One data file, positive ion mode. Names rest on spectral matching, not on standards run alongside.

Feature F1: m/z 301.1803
ion at 69.070, 34
ion at 105.070, 93 "C8H9+ loss of C11H16O3"
ion at 115.053, 61 "C9H7+ loss of C10H18O3"
ion at 117.071, 46
ion at 119.047, 39
ion at 129.069, 39
ion at 131.048, 57 "C9H7O+ loss of C10H18O2"
ion at 133.063, 99
ion at 134.069, 29
ion at 143.048, 76 "C10H7O+ loss of C9H18O2"
ion at 145.064, 51 "C10H9O+ loss of C9H16O2"
ion at 147.044, 151
ion at 148.044, 29
ion at 149.057, 31
ion at 157.064, 53 "C11H9O+ loss of C8H16O2"
ion at 159.043, 201 "C10H7O2+ loss of C9H18O"
ion at 161.057, 140
ion at 171.043, 146 "C11H7O2+ loss of C8H18O"
ion at 173.061, 26
ion at 177.054, 644 "C10H9O3+ loss of C9H16"
ion at 178.059, 96
ion at 181.102, 26
ion at 185.060, 48 "C12H9O2+ loss of C7H16O"
ion at 185.100, 34
ion at 189.054, 999 "C11H9O3+ loss of C8H16"
ion at 190.058, 70
ion at 203.069, 52 "C12H11O3+ loss of C7H14"
ion at 203.110, 26
ion at 209.092, 52
ion at 215.106, 71 "C14H15O2+ loss of C5H10O"
ion at 227.108, 201
ion at 245.117, 327 "C15H17O3+ loss of C4H8"
ion at 246.119, 49
ion at 256.072, 76
ion at 284.067, 89
ion at 299.092, 189
Annotation: Ion C19H25O3+, likely [M+H]+ of C19H24O3; structure open. (p = 0.95). RT = 404 s.
Possible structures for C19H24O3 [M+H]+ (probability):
  CC(C)=CCc1cc(C=CC(=O)O)cc(CC=C(C)C)c1O (43%)
  CC(C)=CCc1cc(C=C(O)C(=O)O)cc(CC=C(C)C)c1 (6%)
  other (51%)

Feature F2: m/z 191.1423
ion at 81.071, 203
ion at 91.055, 170
ion at 93.070, 71 "C7H9+ loss of C6H10O"
ion at 105.044, 51
ion at 105.068, 251
ion at 107.050, 64
ion at 107.083, 57
ion at 109.065, 57 "C7H9O+ loss of C6H10"
ion at 116.059, 49
ion at 117.070, 179 "C9H9+ loss of C4H10O"
ion at 119.086, 123 "C9H11+ loss of C4H8O"
ion at 121.064, 552 "C8H9O+ loss of C5H10"
ion at 121.097, 69
ion at 129.070, 54
ion at 130.078, 68 "C10H10+•"
ion at 131.055, 49
ion at 131.084, 312 "C10H11+ loss of C3H8O"
ion at 133.064, 130 "C9H9O+ loss of C4H10"
ion at 133.100, 274 "C10H13+ loss of C3H6O"
ion at 135.038, 50
ion at 135.078, 180
ion at 136.085, 82
ion at 143.084, 128 "C11H11+ loss of C2H8O"
ion at 145.101, 128 "C11H13+ loss of C2H6O"
ion at 147.078, 149
ion at 148.087, 374 "C10H12O+•"
ion at 149.094, 219
ion at 157.102, 50
ion at 158.108, 90 "C12H14+•"
ion at 161.090, 84
ion at 173.131, 145 "C13H17+ loss of H2O"
ion at 191.142, 999 "C13H19O+ (precursor)"
Annotation: Ion formula C13H19O+; adduct and structure open. (p = 0.99). RT = 350 s

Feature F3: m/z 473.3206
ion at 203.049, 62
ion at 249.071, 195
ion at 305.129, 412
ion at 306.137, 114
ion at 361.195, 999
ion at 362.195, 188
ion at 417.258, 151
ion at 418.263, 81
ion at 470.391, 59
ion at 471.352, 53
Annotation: Unknown. RT = 586 s

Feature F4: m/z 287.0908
ion at 91.052, 28
ion at 113.062, 11
ion at 119.048, 131 "C8H7O+ loss of C8H8O4"
ion at 120.053, 25
ion at 123.045, 27
ion at 133.064, 36
ion at 135.042, 30
ion at 137.058, 13
ion at 139.036, 11
ion at 143.047, 19
ion at 147.043, 451 "C9H7O2+ loss of C7H8O3"
ion at 148.047, 41
ion at 153.017, 177
ion at 154.022, 14
ion at 161.060, 79
ion at 165.056, 16
ion at 167.033, 999 "C8H7O4+ loss of C8H8O"
ion at 168.037, 73
ion at 169.039, 13
ion at 171.044, 11
ion at 183.026, 10
ion at 189.053, 15
ion at 201.054, 42
ion at 287.091, 218 "C16H15O5+ (precursor)"
Annotation: Neutral formula C16H14O5 ([M+H]+); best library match Sakuranetin, SMILES COc1cc(O)c2c(c1)OC(c1ccc(O)cc1)CC2=O. RT = 341 s

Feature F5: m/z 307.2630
ion at 83.084, 104
ion at 85.063, 126
ion at 93.070, 170 "C7H9+"
ion at 95.085, 422 "C7H11+"
ion at 105.069, 262 "C8H9+"
ion at 107.085, 535 "C8H11+"
ion at 109.100, 575 "C8H13+ loss of C12H22O2"
ion at 119.085, 807 "C9H11+ loss of C11H24O2"
ion at 121.101, 825 "C9H13+ loss of C11H22O2"
ion at 123.116, 393 "C9H15+ loss of C11H20O2"
ion at 131.085, 404 "C10H11+ loss of C10H24O2"
ion at 133.100, 999 "C10H13+ loss of C10H22O2"
ion at 135.116, 464 "C10H15+ loss of C10H20O2"
ion at 137.130, 201
ion at 145.101, 432 "C11H13+ loss of C9H22O2"
ion at 147.116, 605 "C11H15+ loss of C9H20O2"
ion at 149.132, 304 "C11H17+ loss of C9H18O2"
ion at 151.111, 225 "C10H15O+ loss of C10H20O"
ion at 159.116, 418 "C12H15+ loss of C8H20O2"
ion at 161.133, 470
ion at 163.148, 210 "C12H19+ loss of C8H16O2"
ion at 165.126, 127 "C11H17O+ loss of C9H18O"
ion at 173.132, 826
ion at 175.147, 301 "C13H19+ loss of C7H16O2"
ion at 177.163, 212 "C13H21+ loss of C7H14O2"
ion at 187.148, 813
ion at 188.151, 147
ion at 189.163, 256 "C14H21+ loss of C6H14O2"
ion at 201.163, 200
ion at 203.181, 106
ion at 205.158, 128 "C14H21O+ loss of C6H14O"
ion at 207.174, 125 "C14H23O+ loss of C6H12O"
ion at 215.178, 150
ion at 277.252, 154 "C19H33O+ loss of CH2O"
ion at 289.252, 566 "C20H33O+ loss of H2O"
ion at 307.262, 186 "C20H35O2+ (precursor)"
Annotation: Ion formula C20H35O2+; adduct and structure open. (p = 1.00). RT = 345 s

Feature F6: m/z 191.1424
ion at 79.053, 56
ion at 81.070, 230 "C6H9+ loss of C7H10O"
ion at 91.054, 475 "C7H7+ loss of C6H12O"
ion at 93.069, 374 "C7H9+ loss of C6H10O"
ion at 95.051, 141
ion at 97.065, 59 "C6H9O+ loss of C7H10"
ion at 105.045, 100
ion at 105.069, 328 "C8H9+ loss of C5H10O"
ion at 107.048, 125 "C7H7O+ loss of C6H12"
ion at 107.085, 328 "C8H11+ loss of C5H8O"
ion at 109.065, 136 "C7H9O+ loss of C6H10"
ion at 116.062, 85 "C9H8+•"
ion at 117.068, 177
ion at 119.057, 73
ion at 119.083, 159
ion at 121.064, 693 "C8H9O+ loss of C5H10"
ion at 121.101, 115 "C9H13+ loss of C4H6O"
ion at 129.070, 130 "C10H9+ loss of C3H10O"
ion at 130.075, 125
ion at 131.084, 469 "C10H11+ loss of C3H8O"
ion at 132.088, 56
ion at 133.064, 229 "C9H9O+ loss of C4H10"
ion at 133.101, 230 "C10H13+ loss of C3H6O"
ion at 135.079, 387 "C9H11O+ loss of C4H8"
ion at 143.085, 226 "C11H11+ loss of C2H8O"
ion at 144.092, 74 "C11H12+•"
ion at 145.099, 126
ion at 147.080, 227 "C10H11O+ loss of C3H8"
ion at 148.088, 453 "C10H12O+•"
ion at 149.095, 286 "C10H13O+ loss of C3H6"
ion at 156.090, 68
ion at 158.107, 185
ion at 161.096, 247 "C11H13O+ loss of C2H6"
ion at 173.131, 163 "C13H17+ loss of H2O"
ion at 176.115, 77
ion at 191.142, 999 "C13H19O+ (precursor)"
Annotation: Ion formula C13H19O+; adduct and structure open. (p = 0.99). RT = 352 s

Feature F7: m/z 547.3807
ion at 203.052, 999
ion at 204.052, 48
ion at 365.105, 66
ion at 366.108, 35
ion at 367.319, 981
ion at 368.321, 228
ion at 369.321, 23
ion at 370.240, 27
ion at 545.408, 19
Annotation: Unassigned. RT = 571 s

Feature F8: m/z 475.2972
ion at 251.045, 750 "C12H12O4P+"
ion at 252.050, 169
ion at 307.109, 999 "C16H20O4P+ loss of C12H24"
ion at 308.113, 182
ion at 363.127, 40
ion at 363.173, 890
ion at 364.174, 182
ion at 419.237, 62
ion at 475.292, 33 "C28H44O4P+ (precursor)"
Annotation: Ion C28H44O4P+, likely [M+H]+ of C28H43O4P; structure open. (p = 0.90). RT = 496 s.
Possible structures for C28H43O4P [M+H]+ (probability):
  bis(2,4-ditert-butylphenyl) hydrogen phosphate, CC(C)(C)c1ccc(OP(=O)(O)Oc2ccc(C(C)(C)C)cc2C(C)(C)C)c(C(C)(C)C)c1 (30%)
  bis(2,6-ditert-butylphenyl) hydrogen phosphate, CC(C)(C)c1cccc(C(C)(C)C)c1OP(=O)(O)Oc1c(C(C)(C)C)cccc1C(C)(C)C (7%)
  CC(C)(C)CC(C)(C)c1ccc(OP(=O)(O)Oc2ccc(C(C)(C)CC(C)(C)C)cc2)cc1 (4%)
  bis(3,5-ditert-butylphenyl) hydrogen phosphate, CC(C)(C)c1cc(OP(=O)(O)Oc2cc(C(C)(C)C)cc(C(C)(C)C)c2)cc(C(C)(C)C)c1 (3%)
  other (56%)

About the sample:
Source given for the study: food metagenome
Acquired on: maXis
Preparation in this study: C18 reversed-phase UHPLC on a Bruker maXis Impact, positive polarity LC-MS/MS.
Material: Raw Honey
Method: maXis Impact C18 RP-UHPLC positive mode
Setting: food
Study: GFOP CMI workshop test data
Repository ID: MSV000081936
